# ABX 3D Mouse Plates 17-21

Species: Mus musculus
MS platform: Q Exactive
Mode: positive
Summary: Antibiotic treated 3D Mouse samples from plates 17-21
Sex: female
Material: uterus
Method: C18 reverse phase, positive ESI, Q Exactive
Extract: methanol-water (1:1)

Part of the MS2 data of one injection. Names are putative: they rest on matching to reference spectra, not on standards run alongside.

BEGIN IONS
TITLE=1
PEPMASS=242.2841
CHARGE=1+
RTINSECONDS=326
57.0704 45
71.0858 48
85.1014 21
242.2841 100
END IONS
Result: Composition C16H36N+; not identified further. Likely class: Organonitrogen compounds. Estimated probability 1.00.
Peak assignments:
- 57.0704 C4H9+
- 71.0858 C5H11+
- 85.1014 C6H13+
- 242.2841 C16H36N+ (precursor)

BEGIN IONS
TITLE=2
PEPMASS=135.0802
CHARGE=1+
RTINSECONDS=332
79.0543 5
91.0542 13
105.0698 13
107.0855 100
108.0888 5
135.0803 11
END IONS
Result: Composition C9H11O+; not identified further. Likely class: Benzene and substituted derivatives. Estimated probability 1.00.
Peak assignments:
- 79.0543 C6H7+ (loss of C3H4O)
- 91.0542 C7H7+ (loss of C2H4O)
- 105.0698 C8H9+ (loss of CH2O)
- 107.0855 C8H11+ (loss of CO)
- 135.0803 C9H11O+ (precursor)

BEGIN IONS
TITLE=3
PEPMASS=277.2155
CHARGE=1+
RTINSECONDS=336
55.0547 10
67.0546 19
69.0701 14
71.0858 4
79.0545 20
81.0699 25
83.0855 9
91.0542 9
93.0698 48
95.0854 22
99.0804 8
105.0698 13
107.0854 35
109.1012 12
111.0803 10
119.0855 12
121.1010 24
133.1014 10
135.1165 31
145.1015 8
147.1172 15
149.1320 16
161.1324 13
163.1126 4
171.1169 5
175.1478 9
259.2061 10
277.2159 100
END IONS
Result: Composition C18H29O2+; not identified further. Estimated probability 1.00.
Peak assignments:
- 55.0547 C4H7+
- 67.0546 C5H7+
- 69.0701 C5H9+
- 71.0858 C5H11+
- 79.0545 C6H7+
- 81.0699 C6H9+
- 83.0855 C6H11+
- 91.0542 C7H7+
- 93.0698 C7H9+
- 95.0854 C7H11+
- 99.0804 C6H11O+
- 105.0698 C8H9+
- 107.0854 C8H11+
- 109.1012 C8H13+
- 111.0803 C7H11O+
- 119.0855 C9H11+
- 121.1010 C9H13+
- 133.1014 C10H13+
- 135.1165 C10H15+
- 145.1015 C11H13+
- 147.1172 C11H15+
- 149.1320 C11H17+
- 161.1324 C12H17+
- 175.1478 C13H19+
- 259.2061 C18H27O+ (loss of H2O)
- 277.2159 C18H29O2+ (precursor)

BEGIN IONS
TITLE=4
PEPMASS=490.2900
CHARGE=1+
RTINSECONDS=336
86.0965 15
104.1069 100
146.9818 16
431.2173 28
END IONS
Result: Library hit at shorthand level: LPC 14:0 | C22H46NO7P | [M+Na]+.
Peak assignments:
- 86.0965 C5H12N+
- 104.1069 C5H14NO+
- 146.9818 C2H5NaO4P+
- 431.2173 C19H37NaO7P+ (loss of C3H9N)

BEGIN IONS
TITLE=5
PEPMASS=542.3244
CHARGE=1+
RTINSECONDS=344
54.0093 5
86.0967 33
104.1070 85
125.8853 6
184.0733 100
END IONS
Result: lysophosphatidylcholine; LPC 20:5; C28H48NO7P; [M+H]+. The chain is known only by its carbons and double bonds.
Peak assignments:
- 86.0967 C5H12N+
- 104.1070 C5H14NO+
- 184.0733 C5H15NO4P+

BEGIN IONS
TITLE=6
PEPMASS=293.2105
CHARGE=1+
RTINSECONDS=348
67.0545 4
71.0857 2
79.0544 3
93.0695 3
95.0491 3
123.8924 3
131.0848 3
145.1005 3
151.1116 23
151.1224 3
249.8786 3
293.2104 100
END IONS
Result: Composition C18H29O3+; not identified further. Estimated probability 0.98.
Peak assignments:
- 67.0545 C5H7+
- 71.0857 C5H11+
- 79.0544 C6H7+
- 93.0695 C7H9+
- 95.0491 C6H7O+
- 131.0848 C10H11+
- 145.1005 C11H13+
- 151.1116 C10H15O+
- 293.2104 C18H29O3+ (precursor)

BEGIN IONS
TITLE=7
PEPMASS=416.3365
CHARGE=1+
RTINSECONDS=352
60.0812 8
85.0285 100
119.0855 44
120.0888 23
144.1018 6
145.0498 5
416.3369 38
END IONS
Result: Fragments are those of a acylcarnitine. Mass fits CAR 16:0;O, C23H45NO5, as [M+H]+. Only the carbons, unsaturation and extra oxygens of the chain are known.
Peak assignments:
- 60.0812 C3H10N+
- 85.0285 C4H5O2+
- 119.0855 C9H11+
- 144.1018 C7H14NO2+
- 145.0498 C6H9O4+
- 416.3369 C23H46NO5+ (precursor)

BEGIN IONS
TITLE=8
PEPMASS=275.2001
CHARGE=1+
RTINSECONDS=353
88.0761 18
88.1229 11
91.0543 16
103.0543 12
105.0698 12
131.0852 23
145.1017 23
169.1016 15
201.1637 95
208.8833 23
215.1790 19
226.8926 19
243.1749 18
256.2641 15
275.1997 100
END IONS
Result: Composition C18H27O2+; not identified further. Estimated probability 0.99.
Peak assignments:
- 91.0543 C7H7+
- 103.0543 C8H7+
- 105.0698 C8H9+
- 131.0852 C10H11+
- 145.1017 C11H13+
- 201.1637 C15H21+ (loss of C3H6O2)
- 215.1790 C16H23+ (loss of C2H4O2)
- 243.1749 C17H23O+ (loss of CH4O)
- 275.1997 C18H27O2+ (precursor)

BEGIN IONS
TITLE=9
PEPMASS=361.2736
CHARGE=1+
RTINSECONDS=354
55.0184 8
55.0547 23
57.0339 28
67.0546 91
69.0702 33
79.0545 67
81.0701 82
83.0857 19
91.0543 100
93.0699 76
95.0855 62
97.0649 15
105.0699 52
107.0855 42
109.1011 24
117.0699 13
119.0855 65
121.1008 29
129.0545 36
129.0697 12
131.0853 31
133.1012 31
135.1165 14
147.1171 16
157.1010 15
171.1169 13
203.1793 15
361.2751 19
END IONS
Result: Composition C23H37O3+; not identified further. Estimated probability 1.00.
Peak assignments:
- 55.0184 C3H3O+
- 55.0547 C4H7+
- 57.0339 C3H5O+
- 67.0546 C5H7+
- 69.0702 C5H9+
- 79.0545 C6H7+
- 81.0701 C6H9+
- 83.0857 C6H11+
- 91.0543 C7H7+
- 93.0699 C7H9+
- 95.0855 C7H11+
- 97.0649 C6H9O+
- 105.0699 C8H9+
- 107.0855 C8H11+
- 109.1011 C8H13+
- 117.0699 C9H9+
- 119.0855 C9H11+
- 121.1008 C9H13+
- 129.0545 C6H9O3+
- 129.0697 C10H9+
- 131.0853 C10H11+
- 133.1012 C10H13+
- 135.1165 C10H15+
- 147.1171 C11H15+
- 157.1010 C12H13+
- 171.1169 C13H15+
- 203.1793 C15H23+
- 361.2751 C23H37O3+ (precursor)

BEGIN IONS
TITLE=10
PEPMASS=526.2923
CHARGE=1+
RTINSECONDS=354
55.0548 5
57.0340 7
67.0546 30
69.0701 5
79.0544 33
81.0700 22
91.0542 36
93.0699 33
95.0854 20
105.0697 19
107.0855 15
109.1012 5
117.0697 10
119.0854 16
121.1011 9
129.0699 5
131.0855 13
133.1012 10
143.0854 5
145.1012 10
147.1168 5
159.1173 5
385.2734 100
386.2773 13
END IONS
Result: Level 3: LPE 22:6 | C27H44NO7P | [M+H]+.
Peak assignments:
- 55.0548 C4H7+
- 57.0340 C3H5O+
- 67.0546 C5H7+
- 69.0701 C5H9+
- 79.0544 C6H7+
- 81.0700 C6H9+
- 91.0542 C7H7+
- 93.0699 C7H9+
- 95.0854 C7H11+
- 105.0697 C8H9+
- 107.0855 C8H11+
- 109.1012 C8H13+
- 117.0697 C9H9+
- 119.0854 C9H11+
- 121.1011 C9H13+
- 129.0699 C10H9+
- 131.0855 C10H11+
- 133.1012 C10H13+
- 143.0854 C11H11+
- 145.1012 C11H13+
- 147.1168 C11H15+
- 159.1173 C12H15+
- 385.2734 C25H37O3+

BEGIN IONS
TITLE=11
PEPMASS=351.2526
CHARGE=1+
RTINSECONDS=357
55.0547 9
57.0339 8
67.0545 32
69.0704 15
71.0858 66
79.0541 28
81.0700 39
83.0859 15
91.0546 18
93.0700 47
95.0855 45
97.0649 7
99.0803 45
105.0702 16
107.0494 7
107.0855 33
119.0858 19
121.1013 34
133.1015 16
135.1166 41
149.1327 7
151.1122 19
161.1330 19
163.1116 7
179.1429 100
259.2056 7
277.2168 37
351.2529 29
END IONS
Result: Composition C21H35O4+; not identified further. Estimated probability 1.00.
Peak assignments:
- 55.0547 C4H7+
- 57.0339 C3H5O+
- 67.0545 C5H7+
- 69.0704 C5H9+
- 71.0858 C5H11+
- 79.0541 C6H7+
- 81.0700 C6H9+
- 83.0859 C6H11+
- 91.0546 C7H7+
- 93.0700 C7H9+
- 95.0855 C7H11+
- 97.0649 C6H9O+
- 99.0803 C6H11O+
- 105.0702 C8H9+
- 107.0494 C7H7O+
- 107.0855 C8H11+
- 119.0858 C9H11+
- 121.1013 C9H13+
- 133.1015 C10H13+
- 135.1166 C10H15+
- 149.1327 C11H17+
- 151.1122 C10H15O+
- 161.1330 C12H17+
- 163.1116 C11H15O+
- 179.1429 C12H19O+
- 259.2056 C18H27O+ (loss of C3H8O3)
- 277.2168 C18H29O2+ (loss of C3H6O2)
- 351.2529 C21H35O4+ (precursor)

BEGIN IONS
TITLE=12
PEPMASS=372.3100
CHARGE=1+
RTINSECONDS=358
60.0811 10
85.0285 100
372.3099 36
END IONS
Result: Composition C21H42NO4+; not identified further. Likely class: Fatty Acyls. Estimated probability 0.97.
Peak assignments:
- 60.0811 C3H10N+
- 85.0285 C4H5O2+
- 372.3099 C21H42NO4+ (precursor)

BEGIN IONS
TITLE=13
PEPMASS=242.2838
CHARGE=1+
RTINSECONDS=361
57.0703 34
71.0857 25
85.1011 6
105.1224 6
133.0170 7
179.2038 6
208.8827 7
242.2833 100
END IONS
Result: Composition C16H36N+; not identified further. Likely class: Organonitrogen compounds. Estimated probability 1.00.
Peak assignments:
- 57.0703 C4H9+
- 71.0857 C5H11+
- 85.1011 C6H13+
- 242.2833 C16H36N+ (precursor)

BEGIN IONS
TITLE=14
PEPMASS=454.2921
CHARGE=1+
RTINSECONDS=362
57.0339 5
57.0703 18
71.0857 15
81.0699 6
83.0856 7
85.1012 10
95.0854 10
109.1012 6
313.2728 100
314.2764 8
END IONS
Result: Lipid: LPE 16:0 (C21H44NO7P, [M+H]+).
Peak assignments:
- 57.0339 C3H5O+
- 57.0703 C4H9+
- 71.0857 C5H11+
- 81.0699 C6H9+
- 83.0856 C6H11+
- 85.1012 C6H13+
- 95.0854 C7H11+
- 109.1012 C8H13+
- 313.2728 C19H37O3+

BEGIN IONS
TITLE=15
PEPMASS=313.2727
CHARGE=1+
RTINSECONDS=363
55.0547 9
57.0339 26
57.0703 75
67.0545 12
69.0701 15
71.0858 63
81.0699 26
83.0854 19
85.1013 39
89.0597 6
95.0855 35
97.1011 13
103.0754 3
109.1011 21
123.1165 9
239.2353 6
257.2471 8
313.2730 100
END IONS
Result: Composition C19H37O3+; not identified further. Likely class: Glycerolipids. Possibly formed in the source. Estimated probability 1.00.
Peak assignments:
- 55.0547 C4H7+
- 57.0339 C3H5O+
- 57.0703 C4H9+
- 67.0545 C5H7+
- 69.0701 C5H9+
- 71.0858 C5H11+
- 81.0699 C6H9+
- 83.0854 C6H11+
- 85.1013 C6H13+
- 95.0855 C7H11+
- 97.1011 C7H13+
- 103.0754 C5H11O2+
- 109.1011 C8H13+
- 123.1165 C9H15+
- 257.2471 C16H33O2+ (loss of C3H4O)
- 313.2730 C19H37O3+ (precursor)

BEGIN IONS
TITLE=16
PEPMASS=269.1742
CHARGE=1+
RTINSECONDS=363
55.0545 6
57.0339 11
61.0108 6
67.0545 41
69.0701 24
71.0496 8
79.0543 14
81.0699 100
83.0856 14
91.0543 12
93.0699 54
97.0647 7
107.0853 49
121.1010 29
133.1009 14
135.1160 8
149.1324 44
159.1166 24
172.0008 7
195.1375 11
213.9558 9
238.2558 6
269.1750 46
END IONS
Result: Composition C15H25O4+; not identified further. Estimated probability 1.00.
Peak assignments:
- 55.0545 C4H7+
- 57.0339 C3H5O+
- 67.0545 C5H7+
- 69.0701 C5H9+
- 71.0496 C4H7O+
- 79.0543 C6H7+
- 81.0699 C6H9+
- 83.0856 C6H11+
- 91.0543 C7H7+
- 93.0699 C7H9+
- 97.0647 C6H9O+
- 107.0853 C8H11+
- 121.1010 C9H13+
- 133.1009 C10H13+
- 135.1160 C10H15+
- 149.1324 C11H17+
- 159.1166 C12H15+
- 195.1375 C12H19O2+ (loss of C3H6O2)
- 269.1750 C15H25O4+ (precursor)

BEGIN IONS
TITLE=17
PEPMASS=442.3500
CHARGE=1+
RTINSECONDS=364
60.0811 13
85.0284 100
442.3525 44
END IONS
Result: Level 3: CAR 18:1;O | C25H47NO5 | [M+H]+. The places of the oxygens and of any double bond are not determined.
Peak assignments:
- 60.0811 C3H10N+
- 85.0284 C4H5O2+
- 442.3525 C25H48NO5+ (precursor)

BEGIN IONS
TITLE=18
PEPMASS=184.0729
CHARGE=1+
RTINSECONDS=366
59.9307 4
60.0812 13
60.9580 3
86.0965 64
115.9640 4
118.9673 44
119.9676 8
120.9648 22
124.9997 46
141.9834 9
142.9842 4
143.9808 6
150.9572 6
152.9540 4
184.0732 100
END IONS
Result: [M]+ of C5H15NO4P: Phosphocholine, C[N+](C)(C)CCOP(=O)([O-])O. Estimated probability 0.95.
Peak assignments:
- 60.0812 C3H10N+ protonated trimethylamine
- 86.0965 C5H12N+ (loss of H3PO4)
- 124.9997 C2H6O4P+ (loss of C3H9N)
- 184.0732 C5H15NO4P+ (precursor)
Ranked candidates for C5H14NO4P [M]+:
- Phosphocholine, C[N+](C)(C)CCOP(=O)([O-])O 0.95
- none of these 0.05

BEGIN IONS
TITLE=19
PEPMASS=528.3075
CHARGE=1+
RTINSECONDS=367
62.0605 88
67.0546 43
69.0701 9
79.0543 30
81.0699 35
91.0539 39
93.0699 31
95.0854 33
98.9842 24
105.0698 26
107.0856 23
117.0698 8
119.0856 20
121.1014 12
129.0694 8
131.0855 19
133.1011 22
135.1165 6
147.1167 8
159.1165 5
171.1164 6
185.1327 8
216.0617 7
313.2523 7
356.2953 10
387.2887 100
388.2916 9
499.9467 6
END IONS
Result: lysophosphatidylethanolamine; LPE 22:5; C27H46NO7P; [M+H]+.
Peak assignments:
- 62.0605 C2H8NO+
- 67.0546 C5H7+
- 69.0701 C5H9+
- 79.0543 C6H7+
- 81.0699 C6H9+
- 91.0539 C7H7+
- 93.0699 C7H9+
- 95.0854 C7H11+
- 98.9842 H4O4P+
- 105.0698 C8H9+
- 107.0856 C8H11+
- 117.0698 C9H9+
- 119.0856 C9H11+
- 121.1014 C9H13+
- 129.0694 C10H9+
- 131.0855 C10H11+
- 133.1011 C10H13+
- 135.1165 C10H15+
- 147.1167 C11H15+
- 159.1165 C12H15+
- 171.1164 C13H15+
- 185.1327 C14H17+
- 313.2523 C22H33O+
- 356.2953 C24H38NO+
- 387.2887 C25H39O3+

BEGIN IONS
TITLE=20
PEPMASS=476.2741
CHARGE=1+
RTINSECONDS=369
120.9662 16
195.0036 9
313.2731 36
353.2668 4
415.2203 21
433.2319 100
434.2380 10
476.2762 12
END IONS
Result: LPE 16:0, C21H44NO7P, [M+Na]+ (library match). Branching and the place of the chain on the backbone are not determined. Belongs to lysophosphatidylethanolamine.
Peak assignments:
- 195.0036 C3H9NaO6P+
- 313.2731 C19H37O3+
- 353.2668 C19H38NaO4+
- 415.2203 C19H37NaO6P+ (loss of C2H7NO)
- 433.2319 C19H39NaO7P+ (loss of C2H5N)
- 476.2762 C21H44NNaO7P+ (precursor)

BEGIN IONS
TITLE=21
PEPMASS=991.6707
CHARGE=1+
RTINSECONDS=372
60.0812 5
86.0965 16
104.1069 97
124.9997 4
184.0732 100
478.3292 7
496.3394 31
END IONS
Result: Composition C48H101N2O14P2+; not identified further. Estimated probability 0.98.
Peak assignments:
- 60.0812 C3H10N+
- 86.0965 C5H12N+
- 104.1069 C5H14NO+
- 124.9997 C2H6O4P+
- 184.0732 C5H15NO4P+
- 496.3394 C24H51NO7P+

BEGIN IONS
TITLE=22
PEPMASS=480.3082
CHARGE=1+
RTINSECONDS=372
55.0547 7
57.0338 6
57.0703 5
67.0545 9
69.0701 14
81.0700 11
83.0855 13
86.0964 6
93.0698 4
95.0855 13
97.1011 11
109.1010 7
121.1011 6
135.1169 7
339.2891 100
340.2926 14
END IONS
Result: lysophosphatidylethanolamine; LPE 18:1; C23H46NO7P; [M+H]+.
Peak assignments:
- 55.0547 C4H7+
- 57.0338 C3H5O+
- 57.0703 C4H9+
- 67.0545 C5H7+
- 69.0701 C5H9+
- 81.0700 C6H9+
- 83.0855 C6H11+
- 93.0698 C7H9+
- 95.0855 C7H11+
- 97.1011 C7H13+
- 109.1010 C8H13+
- 121.1011 C9H13+
- 135.1169 C10H15+
- 339.2891 C21H39O3+
